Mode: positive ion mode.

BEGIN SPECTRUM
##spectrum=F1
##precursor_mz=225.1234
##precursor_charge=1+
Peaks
  70.0654[4] C4H8N+
  84.0808[6] C5H10N+
  99.0440[3]
  111.0553[4] C5H7N2O+
  112.0757[82] C6H10NO+
  120.0807[6] C8H10N+
  121.0842[4]
  179.1178[19] C10H15N2O+ (CH2O2 lost)
  207.1126[8] C11H15N2O2+ (H2O lost)
  225.1234[100] precursor
END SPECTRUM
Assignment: Composition C11H17N2O3+; not identified further. tR 0.5 min.

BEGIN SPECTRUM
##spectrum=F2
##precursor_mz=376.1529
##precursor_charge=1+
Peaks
  70.0654[64] C4H8N+
  86.0965[65] C5H12N+
  104.0528[29] C4H10NS+
  148.0603[33] C5H10NO4+
  181.0970[10] C9H13N2O2+
  183.1127[10] C9H15N2O2+
  201.1232[100] C9H17N2O3+
  229.1183[15] C10H17N2O4+
  245.1129[70] C10H17N2O5+
  376.1526[11] precursor
END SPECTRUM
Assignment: Ion C15H26N3O6S+, likely [M+H]+ of C15H25N3O6S; structure open. tR 0.6 min.

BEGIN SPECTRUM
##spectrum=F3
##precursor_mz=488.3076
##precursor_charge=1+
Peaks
  70.0654[49] C4H8N+
  72.0810[94] C4H10N+
  86.0965[100] C5H12N+
  116.0705[54] C5H10NO2+
  129.1021[81] C6H13N2O+
  147.1128[80] C6H15N2O2+
  201.1233[58] C9H17N2O3+
  229.1184[63] C10H17N2O4+
  260.1965[63] C12H26N3O3+
  488.3086[67] precursor
END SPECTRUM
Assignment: Ion C22H42N5O7+, likely [M+H]+ of C22H41N5O7; structure open. Class: Polypeptides. tR 0.6 min.

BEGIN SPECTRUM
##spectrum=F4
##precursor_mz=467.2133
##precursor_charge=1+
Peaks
  70.0654[59] C4H8N+
  116.0706[8] C5H10NO2+
  136.0757[100] C8H10NO+
  157.0972[52] C7H13N2O2+
  185.0921[32] C8H13N2O3+
  233.1284[9] C13H17N2O2+
  265.1176[7] C13H17N2O4+
  283.1284[10] C13H19N2O5+
  348.1559[8] C17H22N3O5+
  467.2141[7] precursor
END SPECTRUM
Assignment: Ion C21H31N4O8+, likely [M+H]+ of C21H30N4O8; structure open. Class: Polypeptides. tR 0.6 min.
Structure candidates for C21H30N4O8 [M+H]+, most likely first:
- CC(O)C(NC(=O)C(Cc1ccc(O)cc1)NC(=O)C1CCCN1C(=O)C(N)CO)C(=O)O (in silico), p=20%
- none of these, p=80%

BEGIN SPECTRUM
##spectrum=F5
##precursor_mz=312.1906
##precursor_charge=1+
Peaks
  70.0654[100] C4H8N+
  72.0810[16] C4H10N+
  120.0807[15] C8H10N+
  164.0567[23]
  169.1335[19] C9H17N2O+
  180.0881[17]
  197.1284[22] C10H17N2O2+
  213.1234[53] C10H17N2O3+ (C5H9NO lost)
  215.1392[43] C10H19N2O3+ (C5H7NO lost)
  312.1909[29] precursor
END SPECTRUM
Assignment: Ion C15H26N3O4+, likely [M+H]+ of C15H25N3O4; structure open. Class: Polypeptides. tR 0.6 min.
Structure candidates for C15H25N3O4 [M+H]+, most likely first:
- Pro-Pro-Val, CC(C)C(NC(=O)C1CCCN1C(=O)C1CCCN1)C(=O)O, p=39%
- Val-pro-pro, CC(C)C(N)C(=O)N1CCCC1C(=O)N1CCCC1C(=O)O, p=11%
- Pro-Val-Pro, CC(C)C(NC(=O)C1CCCN1)C(=O)N1CCCC1C(=O)O, p=7%
- none of these, p=43%

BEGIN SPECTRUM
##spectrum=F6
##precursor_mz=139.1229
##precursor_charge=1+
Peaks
  56.9652[4]
  72.0810[100] C4H10N+ (C4H5N lost)
  80.0496[9] C5H6N+ (C3H9N lost)
  94.0651[4]
  110.0839[5]
  111.0552[11]
  116.9657[5]
  122.0964[65] C8H12N+ (NH3 lost)
  123.0997[3]
  139.1230[70] precursor
END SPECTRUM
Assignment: Ion C8H15N2+, likely [M+H]+ of C8H14N2; structure open. tR 0.6 min.
Structure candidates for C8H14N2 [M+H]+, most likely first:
- 4-pyrrol-1-ylbutan-1-amine, NCCCCn1cccc1, p=41%
- none of these, p=59%

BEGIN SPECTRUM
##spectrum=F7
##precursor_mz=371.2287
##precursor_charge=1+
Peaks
  70.0654[15] C4H8N+
  84.0808[59] C5H10N+
  86.0965[34] C5H12N+
  89.0597[28]
  129.0658[22] C5H9N2O2+
  129.1022[40] C6H13N2O+
  130.0863[65] C6H12NO2+
  147.1128[52] C6H15N2O2+
  197.1283[44] C10H17N2O2+
  371.2289[100] precursor
END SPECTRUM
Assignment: Composition C17H31N4O5+; not identified further. Class: Polypeptides. tR 0.6 min.
Structure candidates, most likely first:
- Pyroglutamylisoleucyllysine, CCC(C)C(NC(=O)C1CCC(=O)N1)C(=O)NC(CCCCN)C(=O)O as [M+H]+, p=21%
- PyroGlu-Leu-Lys, CC(C)CC(NC(=O)C1CCC(=O)N1)C(=O)NC(CCCCN)C(=O)O as [M+H]+, p=7%
- glutamylisoleucyllysine, CCC(C)C(NC(=O)C(N)CCC(=O)O)C(=O)NC(CCCCN)C(=O)O as [M+H-H2O]+, p=4%
- glutamylleucyllysine, CC(C)CC(NC(=O)C(N)CCC(=O)O)C(=O)NC(CCCCN)C(=O)O as [M+H-H2O]+, p=4%
- none of these, p=64%

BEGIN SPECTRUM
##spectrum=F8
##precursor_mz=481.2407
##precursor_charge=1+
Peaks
  70.0654[59] C4H8N+
  86.0965[13] C5H12N+
  110.0713[41] C5H8N3+
  116.0706[12] C5H10NO2+
  136.0756[9] C8H10NO+
  156.0768[88] C6H10N3O2+
  201.1232[24] C9H17N2O3+
  235.1190[86]
  253.1293[100]
  481.2403[14] precursor
END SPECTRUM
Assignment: Ion C21H33N6O7+, likely [M+H]+ of C21H32N6O7; structure open. Class: Polypeptides. tR 0.6 min.

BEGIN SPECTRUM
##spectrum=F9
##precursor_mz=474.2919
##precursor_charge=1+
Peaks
  70.0654[81] C4H8N+
  72.0810[86] C4H10N+
  86.0965[69] C5H12N+
  129.1022[67] C6H13N2O+
  130.0863[36] C6H12NO2+
  147.1128[60] C6H15N2O2+
  201.1233[100] C9H17N2O3+
  229.1184[53] C10H17N2O4+
  245.1130[61] C10H17N2O5+
  474.2925[69] precursor
END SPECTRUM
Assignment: Ion C21H40N5O7+, likely [M+H]+ of C21H39N5O7; structure open. Class: Polypeptides. tR 0.7 min.

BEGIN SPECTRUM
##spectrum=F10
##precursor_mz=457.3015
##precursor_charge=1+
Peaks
  70.0654[28] C4H8N+
  72.0810[4]
  86.0965[54] C5H12N+
  112.0507[3]
  116.0706[100] C5H10NO2+
  129.1023[6] C6H13N2O+
  147.1128[3]
  215.1391[3]
  229.1548[92] C11H21N2O3+
  230.1581[6]
END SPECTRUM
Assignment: Composition C22H41N4O6+; not identified further. Class: Carboxylic acids and derivatives. tR 0.7 min.

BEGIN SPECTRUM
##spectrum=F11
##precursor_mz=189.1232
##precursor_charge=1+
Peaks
  72.0811[100] C4H10N+
  86.0965[41] C5H12N+
  121.9661[56]
  129.1022[99] C6H13N2O+ (C2H4O2 lost)
  132.1019[86] C6H14NO2+ (C2H3NO lost)
  143.1178[16] C7H15N2O+ (CH2O2 lost)
  144.9818[8]
  157.0972[5] C7H13N2O2+ (CH4O lost)
  171.0918[13]
  189.1234[5] precursor
END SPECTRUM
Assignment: Level 3: related to the [M+H]+ ion of Gly-Val, CC(C)C(NC(=O)CN)C(=O)O, with +CH2 (+14.0157 Da). 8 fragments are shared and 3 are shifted. Formula C8H16N2O3, [M+H]+. Likely change: one more CH2 (methylated form or homolog). The formula is firmer than the structure. tR 0.7 min.

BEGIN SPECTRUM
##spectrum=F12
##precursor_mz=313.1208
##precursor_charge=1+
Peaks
  70.0654[19] C4H8N+
  72.0811[7] C4H10N+
  84.0809[9] C5H10N+
  86.0965[9] C5H12N+
  104.0529[13] C4H10NS+
  110.0713[6]
  136.0757[100] C8H10NO+
  150.0585[7] C5H12NO2S+
  213.1235[11] C10H17N2O3+ (C4H4OS lost)
  303.1222[8]
END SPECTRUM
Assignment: Ion C14H21N2O4S+, likely [M+H]+ of C14H20N2O4S; structure open. Class: Carboxylic acids and derivatives. tR 0.8 min.
Structure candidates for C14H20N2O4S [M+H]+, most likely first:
- Methionyl-tyrosine, CSCCC(N)C(=O)NC(Cc1ccc(O)cc1)C(=O)O, p=49%
- Tyr-Met, CSCCC(NC(=O)C(N)Cc1ccc(O)cc1)C(=O)O, p=4%
- none of these, p=47%

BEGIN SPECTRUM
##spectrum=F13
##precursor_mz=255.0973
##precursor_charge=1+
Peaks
  61.0288[25] C2H5O2+
  69.0338[5] C4H5O+
  111.0440[100] C6H7O2+
  127.0502[35] C5H7N2O2+
  134.0600[4] C8H8NO+
  162.0550[7] C9H8NO2+ (C2H7NO3 lost)
  193.1335[9]
  205.0608[14] C10H9N2O3+ (CH6O2 lost)
  209.0921[4] C10H13N2O3+ (CH2O2 lost)
  255.0978[7] precursor
END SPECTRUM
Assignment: Composition C11H15N2O5+; not identified further. tR 0.8 min.

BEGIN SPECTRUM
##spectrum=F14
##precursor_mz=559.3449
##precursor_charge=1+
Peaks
  70.0654[29] C4H8N+
  72.0811[41] C4H10N+
  86.0965[100] C5H12N+
  129.1024[35] C6H13N2O+
  147.1128[39] C6H15N2O2+
  173.0922[37] C7H13N2O3+
  183.0766[26] C8H11N2O3+
  201.0871[74] C8H13N2O4+
  314.1703[30] C14H24N3O5+
  559.3461[39] precursor
END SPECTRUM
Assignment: Ion C25H47N6O8+, likely [M+H]+ of C25H46N6O8; structure open. Class: Carboxylic acids and derivatives. tR 0.8 min.
Structure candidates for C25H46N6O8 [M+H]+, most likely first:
- CC(C)CC(NC(=O)C(CCC(=O)O)NC(=O)C(C)N)C(=O)NC(C(=O)NC(CCCCN)C(=O)O)C(C)C (in silico), p=14%
- none of these, p=86%

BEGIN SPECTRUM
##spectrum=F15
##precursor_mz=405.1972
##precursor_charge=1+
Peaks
  70.0654[15] C4H8N+
  72.0810[16] C4H10N+
  74.0603[52] C3H8NO+
  86.0965[100] C5H12N+
  132.1020[27] C6H14NO2+
  141.0117[20]
  210.0872[19] C9H12N3O3+
  215.1392[32] C10H19N2O3+
  228.0980[25] C9H14N3O4+
  274.1028[23] C10H16N3O6+
END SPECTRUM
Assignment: Ion C16H29N4O8+, likely [M+H]+ of C16H28N4O8; structure open. Class: Polypeptides. tR 0.8 min.

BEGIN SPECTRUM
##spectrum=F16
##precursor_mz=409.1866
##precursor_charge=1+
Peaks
  70.0655[1]
  120.0808[2]
  136.0757[1]
  144.0808[3]
  146.0601[19] C9H8NO+
  159.0917[3]
  188.0706[100] C11H10NO2+
  189.0740[5]
  205.0972[27] C11H13N2O2+
  206.1008[2]
END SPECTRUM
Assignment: Composition C22H25N4O4+; not identified further. Class: Indoles and derivatives. tR 0.8 min.
Structure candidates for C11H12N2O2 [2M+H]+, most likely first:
- Tryptophan, NC(Cc1c[nH]c2ccccc12)C(=O)O, p=30%
- none of these, p=70%

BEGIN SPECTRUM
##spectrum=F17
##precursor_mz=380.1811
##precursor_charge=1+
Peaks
  70.0654[100] C4H8N+
  72.0810[24] C4H10N+
  86.0965[15] C5H12N+
  120.0808[41] C8H10N+
  136.0758[17] C8H10NO+
  171.1129[27] C8H15N2O2+
  199.1078[18] C9H15N2O3+
  219.1491[13] C13H19N2O+
  279.1335[44] C14H19N2O4+
  380.1801[59] precursor
END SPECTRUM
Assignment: Ion C18H26N3O6+, likely [M+H]+ of C18H25N3O6; structure open. tR 0.8 min.
Structure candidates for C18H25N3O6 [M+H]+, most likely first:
- Thr-Pro-Tyr, CC(O)C(N)C(=O)N1CCCC1C(=O)NC(Cc1ccc(O)cc1)C(=O)O, p=53%
- none of these, p=47%

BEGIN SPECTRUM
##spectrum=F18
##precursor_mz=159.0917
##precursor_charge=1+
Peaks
  55.9349[11]
  113.9637[20]
  118.0651[19] C8H8N+ (C2H3N lost)
  128.9508[12]
  130.0651[18] C9H8N+ (CH3N lost)
  131.9743[9]
  132.0808[71] C9H10N+ (HCN lost)
  142.0651[9] C10H8N+ (NH3 lost)
  146.9613[9]
  159.0917[100] precursor
END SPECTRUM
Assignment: Composition C10H11N2+; not identified further. tR 0.8 min.

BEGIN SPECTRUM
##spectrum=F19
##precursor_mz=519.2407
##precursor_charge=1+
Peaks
  72.0810[49] C4H10N+
  74.0603[30] C3H8NO+
  86.0965[93] C5H12N+
  87.0554[31] C3H7N2O+
  116.0706[31] C5H10NO2+
  159.0766[37] C6H11N2O3+
  188.0704[44] C11H10NO2+
  213.0508[30] C8H9N2O5+
  230.0772[100] C8H12N3O5+
  388.1459[36] C14H22N5O8+
END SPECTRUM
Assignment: Ion C20H35N6O10+, likely [M+H]+ of C20H34N6O10; structure open. Class: Polypeptides. tR 0.9 min.

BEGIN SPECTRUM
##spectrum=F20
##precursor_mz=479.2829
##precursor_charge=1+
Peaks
  70.0654[4] C4H8N+
  72.0811[5] C4H10N+
  86.0965[6] C5H12N+
  138.0527[18] C5H9NNaO2+
  143.0817[4] C6H11N2O2+
  154.0840[11] C6H13NNaO2+
  188.0706[14] C11H10NO2+
  189.0739[6]
  251.1365[100] C11H20N2NaO3+
  252.1399[6]
END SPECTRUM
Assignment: Composition C22H40N4NaO6+; not identified further. Class: Carboxylic acids and derivatives. tR 0.9 min.

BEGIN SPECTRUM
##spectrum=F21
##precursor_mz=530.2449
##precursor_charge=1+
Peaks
  70.0654[88] C4H8N+
  72.0810[21] C4H10N+
  86.0965[74] C5H12N+
  116.0706[56] C5H10NO2+
  129.1021[13] C6H13N2O+
  188.0705[34] C11H10NO2+
  205.0970[15] C11H13N2O2+
  217.1185[19] C9H17N2O4+
  229.1547[43] C11H21N2O3+
  231.0977[100] C9H15N2O5+
END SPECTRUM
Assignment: Ion C22H36N5O10+, likely [M+H]+ of C22H35N5O10; structure open. tR 0.9 min.

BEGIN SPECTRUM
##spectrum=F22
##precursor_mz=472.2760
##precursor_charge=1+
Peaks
  70.0654[100] C4H8N+
  72.0810[13] C4H10N+
  84.0809[27] C5H10N+
  86.0965[68] C5H12N+
  116.0706[15] C5H10NO2+
  129.1022[30] C6H13N2O+
  147.0764[16] C5H11N2O3+
  229.1548[66] C11H21N2O3+
  244.1293[14] C10H18N3O4+
  472.2762[13] precursor
END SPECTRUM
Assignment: Ion C21H38N5O7+, likely [M+H]+ of C21H37N5O7; structure open. tR 0.9 min.

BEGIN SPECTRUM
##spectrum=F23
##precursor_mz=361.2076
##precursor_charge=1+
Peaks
  70.0654[32] C4H8N+
  74.0603[31] C3H8NO+
  86.0965[100] C5H12N+
  102.0913[64] C5H12NO+
  123.1167[16] C9H15+
  143.1179[17] C7H15N2O+
  191.1027[19] C7H15N2O4+
  199.1804[27] C11H23N2O+
  247.1166[10]
  361.2047[11] precursor
END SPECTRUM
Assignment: Ion C15H29N4O6+, likely [M+H]+ of C15H28N4O6; structure open. tR 1.0 min.

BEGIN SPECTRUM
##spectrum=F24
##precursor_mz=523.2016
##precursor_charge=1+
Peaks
  70.0654[100] C4H8N+
  86.0965[9] C5H12N+
  116.0706[16] C5H10NO2+
  136.0760[3]
  181.0606[4]
  199.0712[4] C8H11N2O4+
  227.0666[3]
  229.1548[12] C11H21N2O3+
  279.1335[68] C14H19N2O4+
  280.1369[5]
END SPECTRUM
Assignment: Composition C23H31N4O10+; not identified further. Class: Polypeptides. tR 1.0 min.

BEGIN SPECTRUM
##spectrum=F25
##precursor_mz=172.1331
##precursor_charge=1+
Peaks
  55.0183[5] C3H3O+
  93.0698[2] C7H9+ (C2H9NO2 lost)
  95.0855[6] C7H11+ (C2H7NO2 lost)
  109.1011[4] C8H13+ (CH5NO2 lost)
  119.0855[8] C9H11+ (2 H2O + NH3 lost)
  137.0961[39] C9H13O+ (H2O + NH3 lost)
  154.1226[100] C9H16NO+ (H2O lost)
  155.1066[5] C9H15O2+ (NH3 lost)
  155.1261[4]
  172.1332[57] precursor
END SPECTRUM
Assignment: Putatively gabapentin (C9H17NO2, [M+H]+): NCC1(CC(=O)O)CCCCC1. Belongs to Organic acids and derivatives > Carboxylic acids and derivatives. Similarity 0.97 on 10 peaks. tR 1.0 min.

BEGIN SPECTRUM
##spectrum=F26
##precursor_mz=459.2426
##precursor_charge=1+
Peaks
  70.0654[51] C4H8N+
  72.0810[16] C4H10N+
  86.0965[100] C5H12N+
  116.0706[67] C5H10NO2+
  183.1492[12] C10H19N2O+
  186.1237[22] C8H16N3O2+
  199.1076[12] C9H15N2O3+
  214.1187[12] C9H16N3O3+
  229.1547[54] C11H21N2O3+
  230.1582[15]
END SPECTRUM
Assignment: Ion C20H35N4O8+, likely [M+H]+ of C20H34N4O8; structure open. Class: Polypeptides. tR 1.1 min.

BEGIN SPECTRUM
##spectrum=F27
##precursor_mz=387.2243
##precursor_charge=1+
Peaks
  70.0654[100] C4H8N+
  74.0603[27] C3H8NO+
  86.0965[80] C5H12N+
  89.0597[38] C4H9O2+
  116.0706[83] C5H10NO2+
  155.0814[25] C7H11N2O2+
  171.1130[31] C8H15N2O2+
  187.1075[22] C8H15N2O3+
  199.1079[36] C9H15N2O3+
  256.1288[20] C11H18N3O4+
END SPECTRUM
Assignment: Ion C17H31N4O6+, likely [M+H]+ of C17H30N4O6; structure open. tR 1.1 min.

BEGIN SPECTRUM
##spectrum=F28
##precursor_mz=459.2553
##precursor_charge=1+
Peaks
  70.0654[35] C4H8N+
  72.0811[22] C4H10N+
  86.0965[100] C5H12N+
  116.0706[49] C5H10NO2+
  133.0607[27] C4H9N2O3+
  186.1237[39] C8H16N3O2+
  187.1077[21] C8H15N2O3+
  214.1186[20] C9H16N3O3+
  229.1546[40] C11H21N2O3+
  246.1447[25] C10H20N3O4+
END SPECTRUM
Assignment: Ion C19H35N6O7+, likely [M+H]+ of C19H34N6O7; structure open. Class: Polypeptides. tR 1.1 min.

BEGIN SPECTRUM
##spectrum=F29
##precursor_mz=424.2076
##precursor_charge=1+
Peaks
  72.0811[8] C4H10N+
  84.0808[6] C5H10N+
  86.0965[63] C5H12N+
  129.1022[8] C6H13N2O+
  136.0758[100] C8H10NO+
  148.0604[9] C5H10NO4+
  249.1597[65] C14H21N2O2+
  250.1636[5]
  261.1441[5] C11H21N2O5+
  277.1546[14] C15H21N2O3+
END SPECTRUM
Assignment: Ion C20H30N3O7+, likely [M+H]+ of C20H29N3O7; structure open. Class: Polypeptides. tR 1.1 min.
Structure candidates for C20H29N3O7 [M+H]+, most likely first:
- Ile-Tyr-Glu, CCC(C)C(N)C(=O)NC(Cc1ccc(O)cc1)C(=O)NC(CCC(=O)O)C(=O)O, p=43%
- Leu-Tyr-Glu, CC(C)CC(N)C(=O)NC(Cc1ccc(O)cc1)C(=O)NC(CCC(=O)O)C(=O)O, p=7%
- none of these, p=50%

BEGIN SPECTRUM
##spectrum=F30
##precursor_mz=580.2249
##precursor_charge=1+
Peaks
  70.0654[100] C4H8N+
  116.0708[6] C5H10NO2+
  136.0759[7] C8H10NO+
  141.0660[7] C6H9N2O2+
  159.0765[12] C6H11N2O3+
  185.0921[13] C8H13N2O3+
  187.0714[11] C7H11N2O4+
  213.0871[7] C9H13N2O4+
  279.1336[96] C14H19N2O4+
  394.1615[10] C18H24N3O7+
END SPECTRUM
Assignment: Ion C25H34N5O11+, likely [M+H]+ of C25H33N5O11; structure open. Class: Polypeptides. tR 1.1 min.
Structure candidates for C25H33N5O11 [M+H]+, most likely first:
- NCC(=O)NC(CCC(=O)O)C(=O)NC(CC(=O)O)C(=O)N1CCCC1C(=O)NC(Cc1ccc(O)cc1)C(=O)O (in silico), p=21%
- none of these, p=79%

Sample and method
Source given for the study: environmental samples
Instrument: Q Exactive
Preparation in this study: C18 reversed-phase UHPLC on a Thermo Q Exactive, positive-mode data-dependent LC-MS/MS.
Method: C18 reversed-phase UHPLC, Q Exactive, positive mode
Project: EMP 500 Metabolomics
Repository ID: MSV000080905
